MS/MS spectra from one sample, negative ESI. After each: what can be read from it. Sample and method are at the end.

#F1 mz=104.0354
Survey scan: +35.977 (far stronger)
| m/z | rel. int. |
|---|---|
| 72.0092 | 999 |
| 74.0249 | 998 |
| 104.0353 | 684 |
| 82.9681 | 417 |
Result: Likely formula C3H7NO3 ([M-H]-, ion C3H6NO3-). Confidence 0.97. tR 11.6 min. CE 40.
Annotated peaks: 104.0353 = precursor; 74.0249 = C2H4NO2- loss of CH2O; 72.0092 = C2H2NO2- loss of CH4O
Structure candidates for C3H7NO3 [M-H]-, most likely first: SERINE, NC(CO)C(=O)O (11%); 2,3-dihydroxypropanamide, NC(=O)C(O)CO (4%); none of these (85%)

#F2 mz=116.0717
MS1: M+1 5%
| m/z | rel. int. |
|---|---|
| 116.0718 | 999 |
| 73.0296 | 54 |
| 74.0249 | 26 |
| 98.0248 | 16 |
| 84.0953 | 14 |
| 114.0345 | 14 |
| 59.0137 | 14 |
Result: Ion formula C5H10NO2-; adduct and structure open. Class: Carboxylic acids and derivatives. Confidence 1.00. tR 11.4 min. CE 40.
Annotated peaks: 116.0718 = precursor; 74.0249 = C2H4NO2- loss of C3H6; 73.0296 = C3H5O2- loss of C2H5N; 59.0137 = C2H3O2- loss of C3H7N

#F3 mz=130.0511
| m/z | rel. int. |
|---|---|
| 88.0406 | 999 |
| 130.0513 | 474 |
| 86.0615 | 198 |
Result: Ion formula C5H8NO3-; adduct and structure open. Class: Carboxylic acids and derivatives. Confidence 1.00. tR 11.6 min. CE 40.
Annotated peaks: 130.0513 = precursor; 88.0406 = C3H6NO2- loss of C2H2O; 86.0615 = C4H8NO- loss of CO2

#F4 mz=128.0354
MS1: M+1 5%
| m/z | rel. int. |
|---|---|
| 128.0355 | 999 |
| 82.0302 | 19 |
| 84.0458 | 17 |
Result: Ion formula C5H6NO3-; adduct and structure open. Class: Carboxylic acids and derivatives. Confidence 1.00. tR 11.4 min. CE 40.
Annotated peaks: 128.0355 = precursor; 84.0458 = C4H6NO- loss of CO2; 82.0302 = C4H4NO- loss of CH2O2

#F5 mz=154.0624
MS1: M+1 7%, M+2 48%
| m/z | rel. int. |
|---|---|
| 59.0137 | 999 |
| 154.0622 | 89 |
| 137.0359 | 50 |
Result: Ion formula C6H8N3O2-; adduct and structure open. Confidence 0.99. tR 11.7 min. CE 40.
Annotated peaks: 154.0622 = precursor; 137.0359 = C6H5N2O2- loss of NH3; 59.0137 = C2H3O2- loss of C4H5N3

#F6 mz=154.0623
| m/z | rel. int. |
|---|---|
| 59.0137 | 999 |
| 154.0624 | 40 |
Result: Ion formula C6H8N3O2-; adduct and structure open. Class: Carboxylic acids and derivatives. Confidence 0.99. tR 11.3 min. CE 40.
Annotated peaks: 154.0624 = precursor; 59.0137 = C2H3O2- loss of C4H5N3

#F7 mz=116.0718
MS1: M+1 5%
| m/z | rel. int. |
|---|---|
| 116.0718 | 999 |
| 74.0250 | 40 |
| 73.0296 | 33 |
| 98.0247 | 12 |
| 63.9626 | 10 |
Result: Ion formula C5H10NO2-; adduct and structure open. Confidence 0.99. tR 11.5 min. CE 40.
Annotated peaks: 116.0718 = precursor; 74.0250 = C2H4NO2- loss of C3H6; 73.0296 = C3H5O2- loss of C2H5N

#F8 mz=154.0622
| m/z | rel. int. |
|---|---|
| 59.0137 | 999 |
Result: Ion formula C6H8N3O2-; adduct and structure open. Confidence 0.99. tR 11.5 min. CE 40.
Annotated peaks: 59.0137 = C2H3O2- loss of C4H5N3

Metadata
Organism or sample type: Mus musculus
Instrument: Thermo Q Exactive Orbitrap
Material: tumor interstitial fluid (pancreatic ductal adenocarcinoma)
Treatment: vehicle (saline, oral gavage)
Time: 2 hours after treatment
Sample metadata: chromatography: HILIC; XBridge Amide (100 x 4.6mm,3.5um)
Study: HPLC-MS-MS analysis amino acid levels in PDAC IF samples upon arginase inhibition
